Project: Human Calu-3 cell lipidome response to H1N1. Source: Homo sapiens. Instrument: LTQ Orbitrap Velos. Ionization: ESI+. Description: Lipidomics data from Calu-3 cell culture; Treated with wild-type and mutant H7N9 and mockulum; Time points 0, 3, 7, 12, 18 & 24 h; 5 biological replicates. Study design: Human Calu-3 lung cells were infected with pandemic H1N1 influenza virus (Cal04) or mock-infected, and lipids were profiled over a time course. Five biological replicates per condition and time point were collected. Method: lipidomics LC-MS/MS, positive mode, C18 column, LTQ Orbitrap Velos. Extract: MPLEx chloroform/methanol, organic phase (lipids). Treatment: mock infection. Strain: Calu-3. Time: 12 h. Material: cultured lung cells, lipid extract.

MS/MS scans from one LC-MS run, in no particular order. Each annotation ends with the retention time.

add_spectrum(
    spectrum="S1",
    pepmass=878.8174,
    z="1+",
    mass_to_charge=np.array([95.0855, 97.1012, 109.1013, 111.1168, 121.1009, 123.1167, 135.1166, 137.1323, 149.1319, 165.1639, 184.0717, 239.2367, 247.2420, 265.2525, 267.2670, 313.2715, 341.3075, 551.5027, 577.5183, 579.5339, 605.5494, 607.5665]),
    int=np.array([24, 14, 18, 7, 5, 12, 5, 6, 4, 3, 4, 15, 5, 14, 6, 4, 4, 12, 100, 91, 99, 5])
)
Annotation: [M+NH4]+ of TG 52:1, C55H104O6 (rule-based lipid annotation). Sum composition; the individual chains are not resolved. Retention time: 71.58 min.
Peaks: 607.5665 C39H75O4+ | 605.5494 C39H73O4+ | 579.5339 C37H71O4+ | 577.5183 C37H69O4+ | 551.5027 C35H67O4+ | 267.2670 C18H35O+ | 265.2525 C18H33O+ | 247.2420 C18H31+ | 239.2367 C16H31O+ | 137.1323 C10H17+ | 135.1166 C10H15+ | 123.1167 C9H15+ | 121.1009 C9H13+ | 111.1168 C8H15+ | 109.1013 C8H13+ | 97.1012 C7H13+ | 95.0855 C7H11+

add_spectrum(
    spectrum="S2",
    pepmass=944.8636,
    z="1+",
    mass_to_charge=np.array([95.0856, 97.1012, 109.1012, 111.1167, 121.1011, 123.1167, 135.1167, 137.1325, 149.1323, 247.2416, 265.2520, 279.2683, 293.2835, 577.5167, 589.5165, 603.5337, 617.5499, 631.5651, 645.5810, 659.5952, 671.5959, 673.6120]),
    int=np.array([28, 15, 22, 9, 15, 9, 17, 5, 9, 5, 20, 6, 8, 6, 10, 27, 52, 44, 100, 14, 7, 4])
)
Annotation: [M+NH4]+ of TG 57:3, C60H110O6 (rule-based lipid annotation). Sum composition; the individual chains are not resolved. Retention time: 71.70 min.
Peaks: 673.6120 C44H81O4+ | 671.5959 C44H79O4+ | 659.5952 C43H79O4+ | 645.5810 C42H77O4+ | 631.5651 C41H75O4+ | 617.5499 C40H73O4+ | 603.5337 C39H71O4+ | 589.5165 C38H69O4+ | 577.5167 C37H69O4+ | 293.2835 C20H37O+ | 279.2683 C19H35O+ | 265.2520 C18H33O+ | 247.2416 C18H31+ | 149.1323 C11H17+ | 137.1325 C10H17+ | 135.1167 C10H15+ | 123.1167 C9H15+ | 121.1011 C9H13+ | 111.1167 C8H15+ | 109.1012 C8H13+ | 97.1012 C7H13+ | 95.0856 C7H11+

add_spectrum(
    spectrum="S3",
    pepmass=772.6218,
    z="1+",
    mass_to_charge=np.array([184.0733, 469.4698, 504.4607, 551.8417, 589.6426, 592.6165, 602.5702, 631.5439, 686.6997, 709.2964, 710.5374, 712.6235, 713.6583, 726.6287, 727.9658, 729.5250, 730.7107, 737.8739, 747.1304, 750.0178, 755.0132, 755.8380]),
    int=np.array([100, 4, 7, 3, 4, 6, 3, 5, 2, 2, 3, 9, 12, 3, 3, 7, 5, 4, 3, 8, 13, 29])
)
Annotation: Lipid: PC O-36:2 (C44H86NO7P, [M+H]+). Retention time: 75.99 min.
Peaks: 631.5439 C37H76O5P+ loss of C7H11NO2 | 184.0733 C5H15NO4P+

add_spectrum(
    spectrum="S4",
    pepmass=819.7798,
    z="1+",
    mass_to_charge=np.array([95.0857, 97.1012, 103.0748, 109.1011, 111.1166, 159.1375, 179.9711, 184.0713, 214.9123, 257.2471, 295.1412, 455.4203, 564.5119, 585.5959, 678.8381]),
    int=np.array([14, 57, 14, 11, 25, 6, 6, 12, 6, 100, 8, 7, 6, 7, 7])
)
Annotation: Likely formula C53H102O5 ([M+H]+, ion C53H103O5+). Class: Glycerolipids. Confidence 0.91. Retention time: 71.83 min.
Peaks: 585.5959 C41H77O+ | 257.2471 C16H33O2+ | 159.1375 C9H19O2+ | 111.1166 C8H15+ | 109.1011 C8H13+ | 103.0748 C5H11O2+ | 97.1012 C7H13+ | 95.0857 C7H11+

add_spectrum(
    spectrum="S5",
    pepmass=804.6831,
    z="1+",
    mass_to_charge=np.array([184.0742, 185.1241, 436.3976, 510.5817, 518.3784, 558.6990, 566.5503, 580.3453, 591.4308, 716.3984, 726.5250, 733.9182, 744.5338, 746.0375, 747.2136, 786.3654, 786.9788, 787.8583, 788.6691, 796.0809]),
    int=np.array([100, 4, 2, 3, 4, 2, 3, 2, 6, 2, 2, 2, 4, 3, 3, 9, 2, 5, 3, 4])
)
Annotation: Level 3: PC O-38:0 | C46H94NO7P | [M+H]+. Retention time: 83.26 min.
Peaks: 184.0742 C5H15NO4P+

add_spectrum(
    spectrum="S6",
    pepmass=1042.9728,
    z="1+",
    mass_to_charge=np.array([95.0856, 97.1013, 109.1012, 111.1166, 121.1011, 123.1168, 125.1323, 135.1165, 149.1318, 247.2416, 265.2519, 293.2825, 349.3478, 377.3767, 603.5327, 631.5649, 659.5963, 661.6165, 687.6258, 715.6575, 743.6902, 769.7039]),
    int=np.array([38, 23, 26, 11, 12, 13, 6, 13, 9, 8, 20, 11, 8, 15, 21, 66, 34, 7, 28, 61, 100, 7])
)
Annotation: Ion formula probably C67H128NO6+. Retention time: 73.67 min.
Peaks: 769.7039 C51H93O4+ | 743.6902 C49H91O4+ | 715.6575 C47H87O4+ | 687.6258 C45H83O4+ | 659.5963 C43H79O4+ | 631.5649 C41H75O4+ | 603.5327 C39H71O4+ | 377.3767 C26H49O+ | 349.3478 C24H45O+ | 293.2825 C20H37O+ | 265.2519 C18H33O+ | 247.2416 C18H31+ | 149.1318 C11H17+ | 135.1165 C10H15+ | 125.1323 C9H17+ | 123.1168 C9H15+ | 121.1011 C9H13+ | 111.1166 C8H15+ | 109.1012 C8H13+ | 97.1013 C7H13+ | 95.0856 C7H11+

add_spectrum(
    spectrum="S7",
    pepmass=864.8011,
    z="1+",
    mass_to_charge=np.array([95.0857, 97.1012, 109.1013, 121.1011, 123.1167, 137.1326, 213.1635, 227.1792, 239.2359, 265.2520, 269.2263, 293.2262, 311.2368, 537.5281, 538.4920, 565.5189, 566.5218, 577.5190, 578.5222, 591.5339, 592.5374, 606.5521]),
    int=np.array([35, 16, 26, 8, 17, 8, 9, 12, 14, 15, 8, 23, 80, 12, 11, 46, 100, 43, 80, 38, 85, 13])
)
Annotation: Lipid: TG 51:1 (C54H102O6, [M+NH4]+). Only the total of carbons and double bonds is known. Retention time: 70.85 min.
Peaks: 591.5339 C38H71O4+ | 577.5190 C37H69O4+ | 565.5189 C36H69O4+ | 311.2368 C22H31O+ | 293.2262 C22H29+ | 269.2263 C20H29+ | 265.2520 C18H33O+ | 239.2359 C16H31O+ | 227.1792 C17H23+ | 213.1635 C16H21+ | 137.1326 C10H17+ | 123.1167 C9H15+ | 121.1011 C9H13+ | 109.1013 C8H13+ | 97.1012 C7H13+ | 95.0857 C7H11+

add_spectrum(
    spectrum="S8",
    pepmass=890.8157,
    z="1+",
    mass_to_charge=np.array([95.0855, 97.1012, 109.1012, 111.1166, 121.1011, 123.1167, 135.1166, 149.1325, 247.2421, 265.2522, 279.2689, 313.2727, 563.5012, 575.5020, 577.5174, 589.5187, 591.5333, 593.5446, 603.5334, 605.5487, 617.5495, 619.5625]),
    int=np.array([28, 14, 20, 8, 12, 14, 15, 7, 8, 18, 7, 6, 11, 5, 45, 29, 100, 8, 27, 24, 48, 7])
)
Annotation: [M+NH4]+ of TG 53:2, C56H104O6 (rule-based lipid annotation). Only the total of carbons and double bonds is known. Retention time: 71.25 min.
Peaks: 617.5495 C40H73O4+ | 605.5487 C39H73O4+ | 603.5334 C39H71O4+ | 591.5333 C38H71O4+ | 589.5187 C38H69O4+ | 577.5174 C37H69O4+ | 575.5020 C37H67O4+ | 563.5012 C36H67O4+ | 313.2727 C19H37O3+ | 279.2689 C19H35O+ | 265.2522 C18H33O+ | 247.2421 C18H31+ | 149.1325 C11H17+ | 135.1166 C10H15+ | 123.1167 C9H15+ | 121.1011 C9H13+ | 111.1166 C8H15+ | 109.1012 C8H13+ | 97.1012 C7H13+ | 95.0855 C7H11+

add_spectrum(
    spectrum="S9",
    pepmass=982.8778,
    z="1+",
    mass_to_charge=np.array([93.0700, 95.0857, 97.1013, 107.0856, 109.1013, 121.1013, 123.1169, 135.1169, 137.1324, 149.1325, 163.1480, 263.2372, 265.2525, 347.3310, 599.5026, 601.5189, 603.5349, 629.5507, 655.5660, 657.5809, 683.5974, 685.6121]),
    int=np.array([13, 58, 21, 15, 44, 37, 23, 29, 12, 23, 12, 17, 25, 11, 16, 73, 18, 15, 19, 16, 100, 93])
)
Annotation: Lipid: TG 60:5 (C63H112O6, [M+NH4]+). Only the total of carbons and double bonds is known. Retention time: 71.59 min.
Peaks: 685.6121 C45H81O4+ | 683.5974 C45H79O4+ | 657.5809 C43H77O4+ | 655.5660 C43H75O4+ | 629.5507 C41H73O4+ | 603.5349 C39H71O4+ | 601.5189 C39H69O4+ | 599.5026 C39H67O4+ | 347.3310 C24H43O+ | 265.2525 C18H33O+ | 263.2372 C18H31O+ | 163.1480 C12H19+ | 149.1325 C11H17+ | 137.1324 C10H17+ | 135.1169 C10H15+ | 123.1169 C9H15+ | 121.1013 C9H13+ | 109.1013 C8H13+ | 107.0856 C8H11+ | 97.1013 C7H13+ | 95.0857 C7H11+ | 93.0700 C7H9+

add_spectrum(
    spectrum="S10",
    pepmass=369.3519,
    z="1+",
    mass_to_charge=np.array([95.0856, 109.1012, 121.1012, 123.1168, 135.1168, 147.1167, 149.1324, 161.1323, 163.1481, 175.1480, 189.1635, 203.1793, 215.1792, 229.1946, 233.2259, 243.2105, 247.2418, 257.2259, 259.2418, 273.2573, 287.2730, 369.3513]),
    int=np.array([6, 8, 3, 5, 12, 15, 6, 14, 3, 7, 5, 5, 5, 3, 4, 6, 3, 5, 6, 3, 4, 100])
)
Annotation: The ion is C27H45+. Class: Steroids and steroid derivatives. Confidence 1.00. Retention time: 72.09 min.
Peaks: 369.3513 precursor | 287.2730 C21H35+ loss of C6H10 | 273.2573 C20H33+ loss of C7H12 | 259.2418 C19H31+ loss of C8H14 | 257.2259 C19H29+ loss of C8H16 | 247.2418 C18H31+ loss of C9H14 | 243.2105 C18H27+ loss of C9H18 | 233.2259 C17H29+ loss of C10H16 | 229.1946 C17H25+ loss of C10H20 | 215.1792 C16H23+ loss of C11H22 | 203.1793 C15H23+ loss of C12H22 | 189.1635 C14H21+ loss of C13H24 | 175.1480 C13H19+ loss of C14H26 | 163.1481 C12H19+ | 161.1323 C12H17+ | 149.1324 C11H17+ | 147.1167 C11H15+ | 135.1168 C10H15+ | 123.1168 C9H15+ | 121.1012 C9H13+ | 109.1012 C8H13+ | 95.0856 C7H11+

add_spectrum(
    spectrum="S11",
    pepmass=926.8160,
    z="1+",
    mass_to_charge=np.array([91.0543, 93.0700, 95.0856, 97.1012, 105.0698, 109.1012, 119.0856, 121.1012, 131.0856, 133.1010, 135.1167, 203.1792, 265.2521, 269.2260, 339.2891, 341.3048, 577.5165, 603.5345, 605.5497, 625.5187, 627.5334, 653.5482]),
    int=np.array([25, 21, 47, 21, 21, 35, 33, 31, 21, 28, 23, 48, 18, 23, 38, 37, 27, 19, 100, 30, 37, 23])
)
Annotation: Lipid: TG 56:5 (C59H104O6, [M+NH4]+). Retention time: 70.59 min.
Peaks: 653.5482 C43H73O4+ | 627.5334 C41H71O4+ | 625.5187 C41H69O4+ | 605.5497 C39H73O4+ | 603.5345 C39H71O4+ | 577.5165 C37H69O4+ | 341.3048 C21H41O3+ | 339.2891 C21H39O3+ | 269.2260 C20H29+ | 265.2521 C18H33O+ | 203.1792 C15H23+ | 135.1167 C10H15+ | 133.1010 C10H13+ | 131.0856 C10H11+ | 121.1012 C9H13+ | 119.0856 C9H11+ | 109.1012 C8H13+ | 105.0698 C8H9+ | 97.1012 C7H13+ | 95.0856 C7H11+ | 93.0700 C7H9+ | 91.0543 C7H7+

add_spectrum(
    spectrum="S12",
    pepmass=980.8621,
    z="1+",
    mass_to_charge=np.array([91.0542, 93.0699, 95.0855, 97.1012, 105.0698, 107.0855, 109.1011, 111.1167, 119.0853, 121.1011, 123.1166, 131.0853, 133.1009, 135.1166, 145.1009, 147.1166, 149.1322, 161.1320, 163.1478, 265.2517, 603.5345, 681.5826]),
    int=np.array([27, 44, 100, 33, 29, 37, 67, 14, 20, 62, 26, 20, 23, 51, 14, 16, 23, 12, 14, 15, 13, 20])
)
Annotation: Level 3: TG 60:6 | C63H110O6 | [M+NH4]+. Only the total of carbons and double bonds is known. Retention time: 71.06 min.
Peaks: 681.5826 C45H77O4+ | 603.5345 C39H71O4+ | 265.2517 C18H33O+ | 163.1478 C12H19+ | 161.1320 C12H17+ | 149.1322 C11H17+ | 147.1166 C11H15+ | 145.1009 C11H13+ | 135.1166 C10H15+ | 133.1009 C10H13+ | 131.0853 C10H11+ | 123.1166 C9H15+ | 121.1011 C9H13+ | 119.0853 C9H11+ | 111.1167 C8H15+ | 109.1011 C8H13+ | 107.0855 C8H11+ | 105.0698 C8H9+ | 97.1012 C7H13+ | 95.0855 C7H11+ | 93.0699 C7H9+ | 91.0542 C7H7+

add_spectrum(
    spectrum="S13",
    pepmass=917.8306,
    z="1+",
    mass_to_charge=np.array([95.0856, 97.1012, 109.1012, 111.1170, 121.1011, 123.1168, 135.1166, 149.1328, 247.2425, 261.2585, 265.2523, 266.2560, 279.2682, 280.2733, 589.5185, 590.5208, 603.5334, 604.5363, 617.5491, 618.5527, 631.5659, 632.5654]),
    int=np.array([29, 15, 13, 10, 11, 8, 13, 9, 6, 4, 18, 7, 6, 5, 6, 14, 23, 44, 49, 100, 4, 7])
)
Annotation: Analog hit: TG 53:3 | [M+NH4]+ | delta +29.0265 | +CH3N. 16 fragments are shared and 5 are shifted. That gives C57H105NO6 ([M+NH4]+). Treat the relationship as a lead only. Retention time: 70.97 min.
Peaks: 617.5491 C40H73O4+ | 603.5334 C39H71O4+ | 589.5185 C38H69O4+ | 279.2682 C19H35O+ | 265.2523 C18H33O+ | 247.2425 C18H31+ | 149.1328 C11H17+ | 135.1166 C10H15+ | 123.1168 C9H15+ | 121.1011 C9H13+ | 111.1170 C8H15+ | 109.1012 C8H13+ | 97.1012 C7H13+ | 95.0856 C7H11+

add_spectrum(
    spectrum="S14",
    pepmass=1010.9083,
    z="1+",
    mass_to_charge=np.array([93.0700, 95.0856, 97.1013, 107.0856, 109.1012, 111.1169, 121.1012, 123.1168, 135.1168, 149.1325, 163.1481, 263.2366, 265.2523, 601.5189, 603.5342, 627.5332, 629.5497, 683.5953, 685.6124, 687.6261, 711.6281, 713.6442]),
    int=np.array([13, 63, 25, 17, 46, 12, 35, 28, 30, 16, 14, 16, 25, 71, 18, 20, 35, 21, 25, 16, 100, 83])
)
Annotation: triacylglycerol; TG 62:5; C65H116O6; [M+NH4]+. Sum composition; the individual chains are not resolved. Retention time: 72.19 min.
Peaks: 713.6442 C47H85O4+ | 711.6281 C47H83O4+ | 687.6261 C45H83O4+ | 685.6124 C45H81O4+ | 683.5953 C45H79O4+ | 629.5497 C41H73O4+ | 627.5332 C41H71O4+ | 603.5342 C39H71O4+ | 601.5189 C39H69O4+ | 265.2523 C18H33O+ | 263.2366 C18H31O+ | 163.1481 C12H19+ | 149.1325 C11H17+ | 135.1168 C10H15+ | 123.1168 C9H15+ | 121.1012 C9H13+ | 111.1169 C8H15+ | 109.1012 C8H13+ | 107.0856 C8H11+ | 97.1013 C7H13+ | 95.0856 C7H11+ | 93.0700 C7H9+

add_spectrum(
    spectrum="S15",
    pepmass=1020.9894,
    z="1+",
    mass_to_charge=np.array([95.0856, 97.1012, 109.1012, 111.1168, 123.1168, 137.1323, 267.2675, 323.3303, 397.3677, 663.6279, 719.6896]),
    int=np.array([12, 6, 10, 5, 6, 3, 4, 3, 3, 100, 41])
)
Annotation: Lipid: TG 62:0 (C65H126O6, [M+NH4]+). Sum composition; the individual chains are not resolved. Retention time: 74.84 min.
Peaks: 719.6896 C47H91O4+ | 663.6279 C43H83O4+ | 267.2675 C18H35O+ | 123.1168 C9H15+ | 111.1168 C8H15+ | 109.1012 C8H13+ | 97.1012 C7H13+ | 95.0856 C7H11+

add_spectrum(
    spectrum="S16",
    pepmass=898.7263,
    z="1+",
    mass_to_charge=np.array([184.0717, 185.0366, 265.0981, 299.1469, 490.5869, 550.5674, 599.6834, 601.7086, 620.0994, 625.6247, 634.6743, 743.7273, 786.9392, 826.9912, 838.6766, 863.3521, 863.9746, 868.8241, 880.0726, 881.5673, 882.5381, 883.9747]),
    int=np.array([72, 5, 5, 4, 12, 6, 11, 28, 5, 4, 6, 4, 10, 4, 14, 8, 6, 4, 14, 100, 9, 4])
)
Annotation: Lipid: PC 44:2 (C52H100NO8P, [M+H]+). Sum composition; the individual chains are not resolved. Retention time: 77.12 min.
Peaks: 838.6766 C50H95O7P+• | 743.7273 C50H95O3+ loss of C2H6NO5P | 265.0981 C14H18O3P+ | 185.0366 C8H10O3P+

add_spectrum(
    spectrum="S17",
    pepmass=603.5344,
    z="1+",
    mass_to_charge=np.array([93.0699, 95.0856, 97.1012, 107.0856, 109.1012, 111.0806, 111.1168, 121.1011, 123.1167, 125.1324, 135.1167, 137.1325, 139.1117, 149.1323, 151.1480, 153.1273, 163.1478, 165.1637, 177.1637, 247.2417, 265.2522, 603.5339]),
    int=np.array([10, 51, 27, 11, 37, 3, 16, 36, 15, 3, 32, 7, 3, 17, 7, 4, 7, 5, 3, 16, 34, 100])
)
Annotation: The ion is C39H71O4+. Class: Glycerolipids. Confidence 1.00. Retention time: 71.62 min.
Peaks: 603.5339 precursor | 265.2522 C18H33O+ | 247.2417 C18H31+ | 177.1637 C13H21+ | 165.1637 C12H21+ | 163.1478 C12H19+ | 153.1273 C10H17O+ | 151.1480 C11H19+ | 149.1323 C11H17+ | 139.1117 C9H15O+ | 137.1325 C10H17+ | 135.1167 C10H15+ | 125.1324 C9H17+ | 123.1167 C9H15+ | 121.1011 C9H13+ | 111.1168 C8H15+ | 111.0806 C7H11O+ | 109.1012 C8H13+ | 107.0856 C8H11+ | 97.1012 C7H13+ | 95.0856 C7H11+ | 93.0699 C7H9+
